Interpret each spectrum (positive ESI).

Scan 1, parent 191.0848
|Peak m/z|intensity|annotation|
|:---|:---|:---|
|78.0373|111|C2H8NS+|
|102.0375|149|C4H8NS+ loss of C3H7NO2|
|103.0212|544|C4H7OS+ loss of C3H8N2O|
|105.9630|175||
|114.0550|999|C5H8NO2+ loss of C2H7NS|
|120.0477|567|C4H10NOS+ loss of C3H5NO|
|131.0636|89|C5H11N2S+ loss of C2H4O2|
|132.0480|142|C5H10NOS+ loss of C2H5NO|
|139.9820|41||
|149.0743|522|C5H13N2OS+ loss of C2H2O|
|149.9528|43||
|167.9770|41||
|174.0586|101|C7H12NO2S+ loss of NH3|
|191.0848|392|C7H15N2O2S+ (precursor)|
-> C7H15N2O2S+; most likely C7H14N2O2S as [M+H]+. No structure assigned. RT 177 s.
Structure candidates for C7H14N2O2S [M+H]+, most likely first: S-[2-(3-aminopropanoylamino)ethyl] ethanethioate, CC(=O)SCCNC(=O)CCN (0.31) | CC(=O)NCCC(=O)SCCN (in silico) (0.04) | none of these (0.65)

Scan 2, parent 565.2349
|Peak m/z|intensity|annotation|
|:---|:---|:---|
|82.0653|47|C5H8N+|
|84.0809|44|C5H10N+|
|100.0757|999|C5H10NO+|
|128.0705|63|C6H10NO2+|
|142.0863|257|C7H12NO2+|
|145.0971|166|C6H13N2O2+|
|159.1128|123|C7H15N2O2+|
|163.1077|91|C6H15N2O3+|
|205.1183|684|C8H17N2O4+ (piece *NC(CCCCN(O)C(C)=O)C(=O)O)|
|255.0975|148|C11H15N2O5+|
|265.0814|42|C12H13N2O5+|
|273.1081|55|C11H17N2O6+|
|297.1083|40|C13H17N2O6+|
|315.1184|83|C13H19N2O7+|
|519.2297|74|C21H35N4O11+ loss of CH2O2|
|547.2245|124|C22H35N4O12+ loss of H2O|
-> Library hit: Aerobactin; C22H36N4O13; [M+H]+; CC(=O)N(O)CCCCC(NC(=O)CC(O)(CC(=O)NC(CCCCN(O)C(C)=O)C(=O)O)C(=O)O)C(=O)O. RT 182 s.

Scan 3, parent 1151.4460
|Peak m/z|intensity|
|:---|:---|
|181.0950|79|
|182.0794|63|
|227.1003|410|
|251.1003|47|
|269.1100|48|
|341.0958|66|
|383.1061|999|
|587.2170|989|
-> Ion formula C44H72N8NaO26+; adduct and structure open. This ion alone may not settle the call. RT 186 s.

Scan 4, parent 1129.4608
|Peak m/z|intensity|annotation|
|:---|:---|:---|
|100.0757|999|C5H10NO+|
|128.0705|56|C6H10NO2+|
|142.0863|277|C7H12NO2+|
|145.0971|147|C6H13N2O2+|
|159.1133|175|C7H15N2O2+|
|163.1074|100|C6H15N2O3+|
|187.1071|42|C8H15N2O3+|
|205.1184|984|C8H17N2O4+|
|255.0979|159||
|265.0829|55||
|273.1069|99||
|297.1080|73||
|315.1179|138||
|360.1415|42||
|505.2148|52||
|519.2297|142||
|547.2244|509||
|565.2360|550||
-> Ion formula C44H73N8O26+; adduct and structure open. RT 187 s.

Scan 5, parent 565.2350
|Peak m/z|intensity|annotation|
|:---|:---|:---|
|82.0653|41|C5H8N+|
|84.0809|45|C5H10N+|
|100.0757|999|C5H10NO+|
|128.0707|67|C6H10NO2+|
|142.0863|256|C7H12NO2+|
|145.0972|165|C6H13N2O2+|
|159.1129|138|C7H15N2O2+|
|163.1078|84|C6H15N2O3+|
|205.1184|708|C8H17N2O4+ (piece *NC(CCCCN(O)C(C)=O)C(=O)O)|
|255.0977|152|C11H15N2O5+|
|265.0820|50|C12H13N2O5+|
|273.1083|65|C11H17N2O6+|
|315.1187|82|C13H19N2O7+|
|519.2296|73|C21H35N4O11+ loss of CH2O2|
|547.2247|145|C22H35N4O12+ loss of H2O|
-> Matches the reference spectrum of Aerobactin. Formula C22H36N4O13, ion [M+H]+, structure CC(=O)N(O)CCCCC(NC(=O)CC(O)(CC(=O)NC(CCCCN(O)C(C)=O)C(=O)O)C(=O)O)C(=O)O. RT 188 s.

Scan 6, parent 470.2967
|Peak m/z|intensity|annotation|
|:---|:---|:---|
|86.0966|220|C5H12N+|
|141.1021|336|C7H13N2O+|
|169.0972|999|C8H13N2O2+|
|169.1335|174|C9H17N2O+|
|183.1497|61|C10H19N2O+|
|185.1287|45|C9H17N2O2+|
|185.1650|115|C10H21N2O+|
|197.1284|161|C10H17N2O2+|
|213.1599|62|C11H21N2O2+|
|268.1643|159|C13H22N3O3+|
|282.1814|310|C14H24N3O3+|
|310.2118|56|C16H28N3O3+|
|353.2555|131|C18H33N4O3+|
|381.2504|237|C19H33N4O4+ loss of C3H7NO2|
|470.2954|215|C22H40N5O6+ (precursor)|
-> C22H40N5O6+; most likely C22H39N5O6 as [M+H]+. No structure assigned. RT 195 s.

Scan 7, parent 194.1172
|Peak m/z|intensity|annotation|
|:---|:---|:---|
|107.0491|16|C7H7O+ loss of C4H9NO|
|135.0439|392|C8H7O2+ loss of C3H9N|
|152.1069|134|C9H14NO+ loss of C2H2O|
|176.1068|26|C11H14NO+ loss of H2O|
|194.1174|999|C11H16NO2+ (precursor)|
-> Ion formula C11H16NO2+; adduct and structure open. RT 195 s.
Structure candidates, most likely first: isoproterenol, CC(C)NCC(O)c1ccc(O)c(O)c1 as [M+H-H2O]+ (0.14) | 2-phenyl-2-(propan-2-ylamino)acetic acid, CC(C)NC(C(=O)O)c1ccccc1 as [M+H]+ (0.06) | (4-carboxyphenyl)methyl-trimethylazanium, C[N+](C)(C)Cc1ccc(C(=O)O)cc1 as [M]+ (0.05) | 2-phenyl-2-(propylamino)acetic acid, CCCNC(C(=O)O)c1ccccc1 as [M+H]+ (0.04) | none of these (0.71)

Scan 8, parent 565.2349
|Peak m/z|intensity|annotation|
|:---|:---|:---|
|82.0653|97|C5H8N+|
|84.0809|68|C5H10N+|
|100.0757|999|C5H10NO+|
|127.0864|43|C6H11N2O+|
|128.0705|189|C6H10NO2+|
|142.0863|353|C7H12NO2+|
|145.0971|146|C6H13N2O2+|
|159.1129|107|C7H15N2O2+|
|163.1077|63|C6H15N2O3+|
|187.1077|90|C8H15N2O3+|
|205.1183|733|C8H17N2O4+ (piece *NC(CCCCN(O)C(C)=O)C(=O)O)|
|255.0975|146|C11H15N2O5+|
|265.0818|66|C12H13N2O5+|
|273.1082|56|C11H17N2O6+|
|297.1072|42|C13H17N2O6+|
|315.1185|76|C13H19N2O7+|
|487.2034|40|C20H31N4O10+ loss of C2H6O3|
|519.2282|70|C21H35N4O11+ loss of CH2O2|
|547.2242|122|C22H35N4O12+ loss of H2O|
-> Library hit: Aerobactin; C22H36N4O13; [M+H]+; C(C(=O)NC(CCCCN(O)C(C)=O)C(=O)O)C(O)(CC(=O)NC(CCCCN(O)C(C)=O)C(=O)O)C(=O)O. RT 199 s.

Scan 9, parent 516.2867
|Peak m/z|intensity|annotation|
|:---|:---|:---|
|86.0965|237|C5H12N+|
|104.0528|100|C4H10NS+|
|155.1181|137|C8H15N2O+|
|169.1335|822|C9H17N2O+|
|185.1649|54|C10H21N2O+|
|186.1237|79|C8H16N3O2+|
|197.1284|999|C10H17N2O2+|
|199.1435|80|C10H19N2O2+|
|201.1233|108|C9H17N2O3+|
|203.1211|181|C9H19N2OS+|
|213.1600|44|C11H21N2O2+|
|214.1185|44|C9H16N3O3+|
|221.0955|95||
|229.1185|269|C10H17N2O4+|
|231.1164|161||
|296.1969|481|C15H26N3O3+|
|320.1647|97||
|342.2014|103||
|399.2445|57||
|427.2381|82|C20H35N4O4S+ loss of C3H7NO2|
|466.7456|65||
|516.2894|169|C23H42N5O6S+ (precursor)|
-> C23H42N5O6S+; most likely C23H41N5O6S as [M+H]+. No structure assigned. RT 203 s.

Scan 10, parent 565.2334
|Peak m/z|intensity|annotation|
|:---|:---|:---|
|84.0808|49|C5H10N+|
|86.0965|42||
|100.0757|999|C5H10NO+|
|128.0705|83|C6H10NO2+|
|142.0863|300|C7H12NO2+|
|145.0972|169|C6H13N2O2+|
|159.1129|141|C7H15N2O2+|
|163.1077|95|C6H15N2O3+|
|205.1183|849|C8H17N2O4+ (piece *NC(CCCCN(O)C(C)=O)C(=O)O)|
|255.0975|137|C11H15N2O5+|
|265.0822|62|C12H13N2O5+|
|273.1082|69|C11H17N2O6+|
|297.1092|60|C13H17N2O6+|
|315.1176|84|C13H19N2O7+|
|333.1292|52|C13H21N2O8+ (piece *CC(O)(CC(=O)NC(CCCCN(O)C(C)=O)C(=O)O)C(=O)O)|
|487.2020|43|C20H31N4O10+ loss of C2H6O3|
|505.2139|51|C20H33N4O11+ loss of C2H4O2|
|519.2280|99|C21H35N4O11+ loss of CH2O2|
|547.2254|184|C22H35N4O12+ loss of H2O|
-> Level 2: Aerobactin | C22H36N4O13 | [M+H]+ | CC(=O)N(O)CCCCC(NC(=O)CC(O)(CC(=O)NC(CCCCN(O)C(C)=O)C(=O)O)C(=O)O)C(=O)O. RT 205 s.

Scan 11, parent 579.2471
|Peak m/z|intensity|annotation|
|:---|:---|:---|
|82.0653|66|C5H8N+|
|84.0810|77|C5H10N+|
|86.0965|90|C5H12N+|
|100.0757|999|C5H10NO+|
|117.1022|160|C5H13N2O+|
|128.0705|87|C6H10NO2+|
|136.0757|169|C8H10NO+|
|142.0863|104|C7H12NO2+|
|145.0970|226|C6H13N2O2+|
|156.1016|95|C8H14NO2+|
|159.1128|60|C7H15N2O2+|
|163.1079|120|C6H15N2O3+|
|205.1183|342|C8H17N2O4+|
|211.1080|95|C10H15N2O3+|
|219.1337|287|C9H19N2O4+|
|228.1343|354|C10H18N3O3+|
|249.1598|105|C14H21N2O2+|
|255.0975|143|C11H15N2O5+|
|273.1078|74|C11H17N2O6+|
|277.1552|105|C15H21N2O3+|
|391.1985|148||
|561.2396|175|C23H37N4O12+ loss of H2O|
-> C23H39N4O13+; most likely C23H38N4O13 as [M+H]+. No structure assigned. RT 206 s.
Structure candidates for C23H38N4O13 [M+H]+, most likely first: CCC(=O)N(O)CCCCC(NC(=O)CC(O)(CC(=O)NC(CCCCN(O)C(C)=O)C(=O)O)C(=O)O)C(=O)O (in silico) (0.21) | none of these (0.79)

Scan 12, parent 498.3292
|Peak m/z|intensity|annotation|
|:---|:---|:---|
|86.0965|150|C5H12N+|
|169.1339|79|C9H17N2O+|
|185.1651|307|C10H21N2O+|
|187.1077|999|C8H15N2O3+|
|197.1283|87|C10H17N2O2+|
|213.1600|314|C11H21N2O2+|
|286.1768|115|C13H24N3O4+|
-> C24H44N5O6+; most likely C24H43N5O6 as [M+H]+. No structure assigned. RT 210 s.

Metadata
Species: Escherichia coli
MS platform: Q Exactive
Preparation in this study: Extracts of bacterial cultures analysed by LC-MS/MS on a Q Exactive for feature-based molecular networking.
Strain: Nissle
Data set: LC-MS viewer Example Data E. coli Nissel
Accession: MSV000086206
